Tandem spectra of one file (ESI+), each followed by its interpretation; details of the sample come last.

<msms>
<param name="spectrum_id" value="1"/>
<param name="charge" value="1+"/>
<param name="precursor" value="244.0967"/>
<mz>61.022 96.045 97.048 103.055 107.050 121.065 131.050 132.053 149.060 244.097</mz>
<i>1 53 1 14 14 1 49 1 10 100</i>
<assignment>"" "C5H6NO+" "" "C8H7+" "C7H7O+" "" "C9H7O+" "" "C9H9O2+ (C5H5NO lost)" "C14H14NO3+ precursor"</assignment>
</msms>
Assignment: Composition C14H14NO3+; not identified further. Class: Phenylpropanoic acids. Retention 446 s.

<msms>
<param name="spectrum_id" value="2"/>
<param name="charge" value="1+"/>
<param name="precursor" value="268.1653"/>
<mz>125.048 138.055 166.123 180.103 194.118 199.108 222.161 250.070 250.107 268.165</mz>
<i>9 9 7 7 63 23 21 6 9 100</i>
<assignment>"C6H7NO2+•" "C7H8NO2+" "C10H16NO+" "C10H14NO2+ (C3H8N2O lost)" "C11H16NO2+ (C2H6N2O lost)" "C9H15N2O3+ (C4H7N lost)" "C12H20N3O+ (CH2O2 lost)" "" "" "C13H22N3O3+ precursor"</assignment>
</msms>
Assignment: Composition C13H22N3O3+; not identified further. Retention 446 s.

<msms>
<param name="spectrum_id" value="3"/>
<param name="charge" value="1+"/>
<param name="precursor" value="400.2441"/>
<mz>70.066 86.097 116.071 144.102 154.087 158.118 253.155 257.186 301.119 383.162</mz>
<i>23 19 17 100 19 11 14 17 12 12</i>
<assignment>"C4H8N+" "C5H12N+" "C5H10NO2+" "C7H14NO2+" "C8H12NO2+" "C8H16NO2+" "C13H21N2O3+" "C13H25N2O3+" "" ""</assignment>
</msms>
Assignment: Likely formula C19H33N3O6 ([M+H]+, ion C19H34N3O6+). Retention 446 s.

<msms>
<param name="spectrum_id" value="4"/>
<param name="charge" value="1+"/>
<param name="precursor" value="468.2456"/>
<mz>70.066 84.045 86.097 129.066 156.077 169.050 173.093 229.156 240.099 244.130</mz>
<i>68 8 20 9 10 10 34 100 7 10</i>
<assignment>"C4H8N+" "C4H6NO+" "C5H12N+" "C5H9N2O2+" "C6H10N3O2+" "C8H9O4+" "C7H13N2O3+" "C11H21N2O3+" "C10H14N3O4+" "C10H18N3O4+"</assignment>
</msms>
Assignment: Likely formula C21H33N5O7 ([M+H]+, ion C21H34N5O7+). Retention 447 s.
Possible structures for C21H33N5O7 [M+H]+ (probability): CC(C)CC(NC(=O)C1CCCN1C(=O)C(CCC(N)=O)NC(=O)C1CCC(=O)N1)C(=O)O: 0.20 | CCC(C)C(NC(=O)C1CCCN1C(=O)C(CCC(N)=O)NC(=O)C1CCC(=O)N1)C(=O)O (in silico): 0.06 | other: 0.74

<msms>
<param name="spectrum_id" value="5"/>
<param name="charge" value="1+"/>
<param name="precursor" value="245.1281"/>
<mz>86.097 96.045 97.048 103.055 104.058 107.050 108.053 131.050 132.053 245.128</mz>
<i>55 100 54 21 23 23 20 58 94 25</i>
<assignment>"C5H12N+" "C5H6NO+" "" "C8H7+" "" "C7H7O+" "" "C9H7O+" "" "C14H17N2O2+ precursor"</assignment>
</msms>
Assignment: Composition C14H17N2O2+; not identified further. Retention 447 s.
Possible structures for C14H16N2O2 [M+H]+ (probability): cyclo(L-Phe-D-Pro), O=C1NC(Cc2ccccc2)C(=O)N2CCCC12: 0.13 | N-(2-oxopiperidin-3-yl)-3-phenylprop-2-enamide, O=C(C=Cc1ccccc1)NC1CCCNC1=O: 0.03 | other: 0.84

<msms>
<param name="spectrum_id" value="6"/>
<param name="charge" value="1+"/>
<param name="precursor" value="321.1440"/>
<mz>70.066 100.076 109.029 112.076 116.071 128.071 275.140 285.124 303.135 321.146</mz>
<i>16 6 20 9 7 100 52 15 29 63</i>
<assignment>"C4H8N+" "C5H10NO+" "C6H5O2+" "C6H10NO+" "C5H10NO2+" "C6H10NO2+" "C15H19N2O3+ (CH2O2 lost)" "C16H17N2O3+ (2 H2O lost)" "C16H19N2O4+ (H2O lost)" "C16H21N2O5+ precursor"</assignment>
</msms>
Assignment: Likely formula C16H20N2O5 ([M+H]+, ion C16H21N2O5+). Class: Carboxylic acids and derivatives. Retention 447 s.

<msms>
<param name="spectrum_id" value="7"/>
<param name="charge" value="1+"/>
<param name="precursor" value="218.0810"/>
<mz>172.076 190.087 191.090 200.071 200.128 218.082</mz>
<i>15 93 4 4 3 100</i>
<assignment>"C11H10NO+ (CH2O2 lost)" "C11H12NO2+ (CO lost)" "" "C12H10NO2+ (H2O lost)" "" "C12H12NO3+ precursor"</assignment>
</msms>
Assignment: Likely formula C12H11NO3 ([M+H]+, ion C12H12NO3+). Class: Quinolines and derivatives. Retention 448 s.

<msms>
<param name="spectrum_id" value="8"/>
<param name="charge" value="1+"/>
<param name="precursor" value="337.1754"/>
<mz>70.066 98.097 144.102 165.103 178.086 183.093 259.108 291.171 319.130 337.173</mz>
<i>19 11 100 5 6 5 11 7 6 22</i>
<assignment>"C4H8N+" "C6H12N+" "C7H14NO2+" "C9H13N2O+" "C10H12NO2+" "C12H11N2+" "C14H15N2O3+ (C3H10O2 lost)" "" "" ""</assignment>
</msms>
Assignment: Composition C17H25N2O5+; not identified further. Class: Carboxylic acids and derivatives. Retention 448 s.

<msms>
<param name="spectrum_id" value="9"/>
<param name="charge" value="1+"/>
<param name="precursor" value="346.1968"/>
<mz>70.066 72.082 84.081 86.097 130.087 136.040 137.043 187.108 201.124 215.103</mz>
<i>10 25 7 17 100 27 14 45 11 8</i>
<assignment>"C4H8N+" "C4H10N+" "C5H10N+" "C5H12N+" "C6H12NO2+" "C7H6NO2+" "" "C8H15N2O3+" "C9H17N2O3+" "C9H15N2O4+"</assignment>
</msms>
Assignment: Likely formula C15H27N3O6 ([M+H]+, ion C15H28N3O6+). Retention 448 s.

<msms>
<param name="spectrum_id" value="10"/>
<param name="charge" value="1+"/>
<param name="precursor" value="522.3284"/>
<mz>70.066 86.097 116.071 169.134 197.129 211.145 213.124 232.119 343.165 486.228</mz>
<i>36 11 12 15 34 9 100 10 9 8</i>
<assignment>"C4H8N+" "C5H12N+" "C5H10NO2+" "C9H17N2O+" "C10H17N2O2+" "C11H19N2O2+" "C10H17N2O3+" "C10H18NO5+" "" ""</assignment>
</msms>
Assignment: Likely formula C26H43N5O6 ([M+H]+, ion C26H44N5O6+). Class: Polypeptides. Retention 448 s.

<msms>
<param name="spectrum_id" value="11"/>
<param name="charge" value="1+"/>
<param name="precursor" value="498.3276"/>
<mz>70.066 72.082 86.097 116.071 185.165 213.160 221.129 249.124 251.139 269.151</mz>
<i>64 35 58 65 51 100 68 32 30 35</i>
<assignment>"C4H8N+" "C4H10N+" "C5H12N+" "C5H10NO2+" "C10H21N2O+" "C11H21N2O2+" "C12H17N2O2+" "C13H17N2O3+" "C13H19N2O3+" "C13H21N2O4+"</assignment>
</msms>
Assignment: Likely formula C24H43N5O6 ([M+H]+, ion C24H44N5O6+). Class: Polypeptides. Retention 448 s.

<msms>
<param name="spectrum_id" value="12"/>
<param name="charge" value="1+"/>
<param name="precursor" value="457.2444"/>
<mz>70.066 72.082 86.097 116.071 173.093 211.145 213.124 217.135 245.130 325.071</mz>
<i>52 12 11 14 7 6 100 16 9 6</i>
<assignment>"C4H8N+" "C4H10N+" "C5H12N+" "C5H10NO2+" "C7H13N2O3+" "C11H19N2O2+" "C10H17N2O3+" "C13H17N2O+" "C14H17N2O2+" ""</assignment>
</msms>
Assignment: Likely formula C24H32N4O5 ([M+H]+, ion C24H33N4O5+). Retention 449 s.
Possible structures for C24H32N4O5 [M+H]+ (probability): O=C(NC(Cc1ccccc1)C(=O)N1CCCC1C(=O)N1CCCC1C(=O)O)C1CCCN1 (in silico): 0.11 | NC(Cc1ccccc1)C(=O)N1CCCC1C(=O)N1CCCC1C(=O)N1CCCC1C(=O)O (in silico): 0.06 | other: 0.83

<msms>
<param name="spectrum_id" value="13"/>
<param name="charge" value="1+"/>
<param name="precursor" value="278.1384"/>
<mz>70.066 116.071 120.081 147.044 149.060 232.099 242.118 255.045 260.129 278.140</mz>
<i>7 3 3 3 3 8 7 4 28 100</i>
<assignment>"C4H8N+" "C5H10NO2+" "C8H10N+" "C9H7O2+" "C9H9O2+" "C13H14NO3+ (C2H6O lost)" "C15H16NO2+ (2 H2O lost)" "" "C15H18NO3+ (H2O lost)" "C15H20NO4+ precursor"</assignment>
</msms>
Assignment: Likely formula C15H19NO4 ([M+H]+, ion C15H20NO4+). Retention 449 s.
Possible structures for C15H19NO4 [M+H]+ (probability): CCCC=CC(=O)NC(Cc1ccc(O)cc1)C(=O)O (in silico): 0.12 | CC(C)CC(=O)C(=O)NC(Cc1ccccc1)C(=O)O (in silico): 0.04 | other: 0.84

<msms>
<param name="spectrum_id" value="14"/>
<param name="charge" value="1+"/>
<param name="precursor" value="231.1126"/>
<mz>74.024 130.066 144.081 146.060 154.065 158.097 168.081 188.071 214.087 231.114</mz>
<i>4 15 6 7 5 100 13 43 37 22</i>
<assignment>"C2H4NO2+" "C9H8N+ indolylmethyl (quinolinium)" "C10H10N+ (C3H5NO2 lost)" "C9H8NO+ (C4H7NO lost)" "C11H8N+ (C2H7NO2 lost)" "C11H12N+ (C2H3NO2 lost)" "C12H10N+ (CH5NO2 lost)" "C11H10NO2+ (C2H5N lost)" "C13H12NO2+ (NH3 lost)" "C13H15N2O2+ precursor"</assignment>
</msms>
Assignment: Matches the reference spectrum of Tetrahydroharman-3-carboxylic acid. Formula C13H14N2O2, ion [M+H]+, structure CC1NC(C(=O)O)Cc2c1[nH]c1ccccc21. Stereochemistry is not determined. Retention 449 s.

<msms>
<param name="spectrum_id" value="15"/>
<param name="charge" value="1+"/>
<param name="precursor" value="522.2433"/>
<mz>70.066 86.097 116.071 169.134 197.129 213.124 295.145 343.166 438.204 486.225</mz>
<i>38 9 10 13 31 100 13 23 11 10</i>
<assignment>"C4H8N+" "C5H12N+" "C5H10NO2+" "C9H17N2O+" "C10H17N2O2+" "C10H17N2O3+" "C18H19N2O2+" "" "C24H28N3O5+ (CH8O4 lost)" "C25H32N3O7+ (2 H2O lost)"</assignment>
</msms>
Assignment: Likely formula C25H35N3O9 ([M+H]+, ion C25H36N3O9+). Class: Carboxylic acids and derivatives. Retention 451 s.
Possible structures for C25H35N3O9 [M+H]+ (probability): O=C(CNC(Cc1ccccc1)C(=O)N1CCCC1C(=O)N1CCCC1C(=O)O)C(O)C(O)C(O)CO (in silico): 0.16 | other: 0.84

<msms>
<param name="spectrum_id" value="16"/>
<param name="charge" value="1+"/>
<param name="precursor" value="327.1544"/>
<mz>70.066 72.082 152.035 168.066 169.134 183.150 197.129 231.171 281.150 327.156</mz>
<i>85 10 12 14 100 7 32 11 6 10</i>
<assignment>"C4H8N+" "C4H10N+" "C7H6NO3+" "C8H10NO3+" "C9H17N2O+" "C10H19N2O+" "C10H17N2O2+" "" "C14H21N2O4+ (CH2O2 lost)" "C15H23N2O6+ precursor"</assignment>
</msms>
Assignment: Likely formula C15H22N2O6 ([M+H]+, ion C15H23N2O6+). Retention 451 s.

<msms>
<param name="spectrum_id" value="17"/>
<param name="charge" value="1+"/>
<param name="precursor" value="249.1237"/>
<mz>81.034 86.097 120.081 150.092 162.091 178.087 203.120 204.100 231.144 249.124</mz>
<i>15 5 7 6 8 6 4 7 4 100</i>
<assignment>"C5H5O+" "C5H12N+" "C8H10N+" "C9H12NO+ (C4H5NO2 lost)" "C10H12NO+ (C3H5NO2 lost)" "C10H12NO2+ (C3H5NO lost)" "C12H15N2O+ (CH2O2 lost)" "" "" "C13H17N2O3+ precursor"</assignment>
</msms>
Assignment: Composition C13H17N2O3+; not identified further. Retention 452 s.

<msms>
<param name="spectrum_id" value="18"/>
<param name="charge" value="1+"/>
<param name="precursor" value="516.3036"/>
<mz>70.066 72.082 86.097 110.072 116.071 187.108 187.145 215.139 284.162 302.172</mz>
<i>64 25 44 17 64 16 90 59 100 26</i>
<assignment>"C4H8N+" "C4H10N+" "C5H12N+" "C5H8N3+" "C5H10NO2+" "C8H15N2O3+" "C9H19N2O2+" "C10H19N2O3+" "C13H22N3O4+" "C13H24N3O5+"</assignment>
</msms>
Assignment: Likely formula C23H41N5O8 ([M+H]+, ion C23H42N5O8+). Retention 452 s.

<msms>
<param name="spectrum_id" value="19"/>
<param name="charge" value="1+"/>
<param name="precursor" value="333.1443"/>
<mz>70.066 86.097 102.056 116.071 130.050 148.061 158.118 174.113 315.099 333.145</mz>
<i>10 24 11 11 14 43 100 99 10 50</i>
<assignment>"C4H8N+" "C5H12N+" "C4H8NO2+" "C5H10NO2+" "C5H8NO3+" "C5H10NO4+" "C8H16NO2+" "C8H16NO3+" "" "C17H21N2O5+ precursor"</assignment>
</msms>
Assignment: Likely formula C17H20N2O5 ([M+H]+, ion C17H21N2O5+). Retention 453 s.

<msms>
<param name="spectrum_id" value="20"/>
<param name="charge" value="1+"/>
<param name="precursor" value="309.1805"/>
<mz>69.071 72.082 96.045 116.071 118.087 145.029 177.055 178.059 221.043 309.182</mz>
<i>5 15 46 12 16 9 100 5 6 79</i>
<assignment>"C5H9+" "C4H10N+" "C5H6NO+" "C5H10NO2+" "C5H12NO2+" "C9H5O2+" "C10H9O3+" "" "" "C16H25N2O4+ precursor"</assignment>
</msms>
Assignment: Composition C16H25N2O4+; not identified further. Retention 453 s.

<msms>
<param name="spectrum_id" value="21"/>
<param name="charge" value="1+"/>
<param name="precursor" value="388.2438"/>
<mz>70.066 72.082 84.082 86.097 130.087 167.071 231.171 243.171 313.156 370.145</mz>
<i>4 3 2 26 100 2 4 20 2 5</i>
<assignment>"C4H8N+" "" "" "C5H12N+" "C6H12NO2+" "" "C11H23N2O3+" "C12H23N2O3+" "" ""</assignment>
</msms>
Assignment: Likely formula C18H33N3O6 ([M+H]+, ion C18H34N3O6+). Class: Carboxylic acids and derivatives. Retention 453 s.

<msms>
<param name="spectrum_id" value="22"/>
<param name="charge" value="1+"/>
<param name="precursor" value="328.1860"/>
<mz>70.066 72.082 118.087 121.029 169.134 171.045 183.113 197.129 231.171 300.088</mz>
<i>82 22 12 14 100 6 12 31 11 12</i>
<assignment>"C4H8N+" "C4H10N+" "C5H12NO2+" "C7H5O2+" "C9H17N2O+" "C11H7O2+" "C9H15N2O2+" "C10H17N2O2+" "C11H23N2O3+ (C4H3NO2 lost)" ""</assignment>
</msms>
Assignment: Likely formula C15H25N3O5 ([M+H]+, ion C15H26N3O5+). Retention 453 s.

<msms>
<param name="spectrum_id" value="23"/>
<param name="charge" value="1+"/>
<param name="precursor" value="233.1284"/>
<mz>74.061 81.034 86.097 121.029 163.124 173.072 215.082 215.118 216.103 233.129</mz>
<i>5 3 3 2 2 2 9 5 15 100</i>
<assignment>"C3H8NO+" "C5H5O+" "C5H12N+" "C7H5O2+" "C10H15N2+ (C3H2O2 lost)" "C10H9N2O+ (C3H8O lost)" "" "C13H15N2O+ (H2O lost)" "C13H14NO2+ (NH3 lost)" "C13H17N2O2+ precursor"</assignment>
</msms>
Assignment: Composition C13H17N2O2+; not identified further. Possibly formed in the source. Retention 453 s.

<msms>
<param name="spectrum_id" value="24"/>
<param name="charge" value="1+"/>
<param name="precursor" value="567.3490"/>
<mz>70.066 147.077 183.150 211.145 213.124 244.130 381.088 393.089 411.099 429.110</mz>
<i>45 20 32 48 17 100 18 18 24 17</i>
<assignment>"C4H8N+" "C5H11N2O3+" "C10H19N2O+" "C11H19N2O2+" "C10H17N2O3+" "C10H18N3O4+" "" "" "" ""</assignment>
</msms>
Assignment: Likely formula C27H46N6O7 ([M+H]+, ion C27H47N6O7+). Retention 453 s.

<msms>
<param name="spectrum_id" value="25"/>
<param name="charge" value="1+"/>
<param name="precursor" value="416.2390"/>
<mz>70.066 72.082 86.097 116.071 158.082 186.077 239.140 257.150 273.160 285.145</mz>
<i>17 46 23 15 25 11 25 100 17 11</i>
<assignment>"C4H8N+" "C4H10N+" "C5H12N+" "C5H10NO2+" "C7H12NO3+" "C8H12NO4+" "C12H19N2O3+" "C12H21N2O4+" "" "C13H21N2O5+"</assignment>
</msms>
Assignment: Likely formula C19H33N3O7 ([M+H]+, ion C19H34N3O7+). Retention 454 s.

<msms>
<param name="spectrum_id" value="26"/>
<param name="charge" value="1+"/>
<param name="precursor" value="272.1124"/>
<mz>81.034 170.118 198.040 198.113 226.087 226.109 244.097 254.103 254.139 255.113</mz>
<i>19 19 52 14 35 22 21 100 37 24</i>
<assignment>"C5H5O+" "C9H16NO2+" "C8H8NO5+ (C4H10O lost)" "C10H16NO3+ (C2H2O3 lost)" "" "C11H16NO4+ (CH2O2 lost)" "" "C12H16NO5+ (H2O lost)" "" ""</assignment>
</msms>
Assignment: Likely formula C12H17NO6 ([M+H]+, ion C12H18NO6+). Retention 455 s.

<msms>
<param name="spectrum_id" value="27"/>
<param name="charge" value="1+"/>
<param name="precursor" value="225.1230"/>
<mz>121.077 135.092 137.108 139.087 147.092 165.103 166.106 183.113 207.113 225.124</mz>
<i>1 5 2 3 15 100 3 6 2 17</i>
<assignment>"" "C8H11N2+ (C3H6O3 lost)" "" "" "C9H11N2+ (C2H6O3 lost)" "C9H13N2O+ (C2H4O2 lost)" "" "C9H15N2O2+ (C2H2O lost)" "" "C11H17N2O3+ precursor"</assignment>
</msms>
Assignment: Composition C11H17N2O3+; not identified further. Retention 456 s.

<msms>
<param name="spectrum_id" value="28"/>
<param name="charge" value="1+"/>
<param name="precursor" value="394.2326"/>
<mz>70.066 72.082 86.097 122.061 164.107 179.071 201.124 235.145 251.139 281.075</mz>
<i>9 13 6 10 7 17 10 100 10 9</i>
<assignment>"C4H8N+" "C4H10N+" "C5H12N+" "C7H8NO+" "C10H14NO+" "C10H11O3+" "C9H17N2O3+" "C13H19N2O2+" "C13H19N2O3+" ""</assignment>
</msms>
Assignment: Likely formula C20H31N3O5 ([M+H]+, ion C20H32N3O5+). Retention 456 s.

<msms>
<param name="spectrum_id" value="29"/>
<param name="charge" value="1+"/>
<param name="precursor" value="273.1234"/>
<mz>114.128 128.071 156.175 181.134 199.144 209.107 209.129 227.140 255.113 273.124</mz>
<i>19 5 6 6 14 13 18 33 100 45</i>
<assignment>"" "C6H10NO2+" "" "" "" "C14H13N2+ (CH2O2 + H2O lost)" "" "" "C15H15N2O2+ (H2O lost)" "C15H17N2O3+ precursor"</assignment>
</msms>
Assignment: Composition C15H17N2O3+; not identified further. Retention 456 s.

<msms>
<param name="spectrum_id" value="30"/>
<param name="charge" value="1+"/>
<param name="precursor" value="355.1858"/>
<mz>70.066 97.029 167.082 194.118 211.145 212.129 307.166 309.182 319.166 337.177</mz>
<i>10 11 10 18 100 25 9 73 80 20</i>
<assignment>"C4H8N+" "C5H5O2+" "C8H11N2O2+" "C11H16NO2+" "C11H19N2O2+" "C11H18NO3+" "C16H23N2O4+ (CH4O2 lost)" "C16H25N2O4+ (CH2O2 lost)" "C17H23N2O4+ (2 H2O lost)" "C17H25N2O5+ (H2O lost)"</assignment>
</msms>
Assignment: Composition C17H27N2O6+; not identified further. Retention 456 s.

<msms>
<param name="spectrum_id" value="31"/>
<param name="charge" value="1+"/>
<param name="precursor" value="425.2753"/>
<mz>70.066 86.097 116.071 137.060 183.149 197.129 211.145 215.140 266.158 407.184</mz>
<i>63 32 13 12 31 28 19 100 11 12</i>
<assignment>"C4H8N+" "C5H12N+" "C5H10NO2+" "C8H9O2+" "C10H19N2O+" "C10H17N2O2+" "C11H19N2O2+" "C10H19N2O3+" "" ""</assignment>
</msms>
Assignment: Likely formula C21H36N4O5 ([M+H]+, ion C21H37N4O5+). Retention 457 s.

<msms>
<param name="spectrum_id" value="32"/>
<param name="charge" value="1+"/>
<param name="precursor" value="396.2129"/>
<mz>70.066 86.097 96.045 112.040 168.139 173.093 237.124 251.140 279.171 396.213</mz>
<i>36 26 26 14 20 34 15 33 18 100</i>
<assignment>"C4H8N+" "C5H12N+" "C5H6NO+" "C5H6NO2+" "C10H18NO+" "C7H13N2O3+" "C12H17N2O3+" "C13H19N2O3+" "C15H23N2O3+" "C19H30N3O6+ precursor"</assignment>
</msms>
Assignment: C19H30N3O6+ fits the precursor and fragments; [M+H]+ of C19H29N3O6. Structure not assigned. Retention 457 s.

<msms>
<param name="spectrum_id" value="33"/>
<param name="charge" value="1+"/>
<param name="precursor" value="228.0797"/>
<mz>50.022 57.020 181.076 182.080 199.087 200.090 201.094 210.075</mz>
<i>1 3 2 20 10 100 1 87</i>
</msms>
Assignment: Unknown. Retention 457 s.

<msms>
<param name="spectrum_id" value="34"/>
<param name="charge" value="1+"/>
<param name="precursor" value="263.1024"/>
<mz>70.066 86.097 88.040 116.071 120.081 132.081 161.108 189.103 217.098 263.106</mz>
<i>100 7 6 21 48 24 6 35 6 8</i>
<assignment>"C4H8N+" "" "C3H6NO2+" "C5H10NO2+" "C8H10N+" "C9H10N+" "C10H13N2+" "C11H13N2O+ (C2H2O3 lost)" "C12H13N2O2+ (CH2O2 lost)" "C13H15N2O4+ precursor"</assignment>
</msms>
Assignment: Likely formula C13H14N2O4 ([M+H]+, ion C13H15N2O4+). Class: Carboxylic acids and derivatives. Retention 457 s.

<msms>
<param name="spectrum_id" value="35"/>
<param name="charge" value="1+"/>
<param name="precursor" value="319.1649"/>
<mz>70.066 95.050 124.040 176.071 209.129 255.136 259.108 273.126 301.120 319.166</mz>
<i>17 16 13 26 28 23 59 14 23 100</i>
<assignment>"C4H8N+" "C6H7O+" "C6H6NO2+" "C10H10NO2+" "C11H17N2O2+" "C12H19N2O4+ (C5H4 lost)" "C14H15N2O3+ (C3H8O lost)" "" "" "C17H23N2O4+ precursor"</assignment>
</msms>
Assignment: Ion formula probably C17H23N2O4+. Retention 458 s.

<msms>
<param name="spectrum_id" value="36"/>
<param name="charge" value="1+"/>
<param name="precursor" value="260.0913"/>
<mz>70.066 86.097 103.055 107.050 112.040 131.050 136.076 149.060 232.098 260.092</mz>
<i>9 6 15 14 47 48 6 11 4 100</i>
<assignment>"C4H8N+" "" "C8H7+" "C7H7O+" "C5H6NO2+" "C9H7O+" "C8H10NO+" "C9H9O2+" "C13H14NO3+ (CO lost)" "C14H14NO4+ precursor"</assignment>
</msms>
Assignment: Composition C14H14NO4+; not identified further. Retention 458 s.

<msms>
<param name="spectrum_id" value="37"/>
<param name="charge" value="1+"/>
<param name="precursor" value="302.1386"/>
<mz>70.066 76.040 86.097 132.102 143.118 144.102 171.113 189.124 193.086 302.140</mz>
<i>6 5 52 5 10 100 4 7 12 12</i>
<assignment>"C4H8N+" "C2H6NO2+" "C5H12N+" "C6H14NO2+" "" "C7H14NO2+" "" "" "C11H13O3+" "C17H20NO4+ precursor"</assignment>
</msms>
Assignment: Ion formula probably C17H20NO4+. Retention 459 s.

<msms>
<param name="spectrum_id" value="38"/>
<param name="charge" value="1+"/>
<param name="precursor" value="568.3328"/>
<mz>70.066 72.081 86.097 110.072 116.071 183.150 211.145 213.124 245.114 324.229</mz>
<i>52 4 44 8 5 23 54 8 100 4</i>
<assignment>"C4H8N+" "C4H10N+" "C5H12N+" "C5H8N3+" "C5H10NO2+" "C10H19N2O+" "C11H19N2O2+" "C10H17N2O3+" "C10H17N2O5+" ""</assignment>
</msms>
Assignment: Likely formula C27H45N5O8 ([M+H]+, ion C27H46N5O8+). Retention 459 s.

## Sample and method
Source given for the study: cereal vinegar sediment (food)
MS platform: Q Exactive HF-X
Extract: 80% methanol
Method: positive mode, HSS T3, Q Exactive HF-X
Material: cereal vinegar sediment
Dataset: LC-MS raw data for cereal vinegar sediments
Tags: cereal vinegar sediment, LC-MS
MassIVE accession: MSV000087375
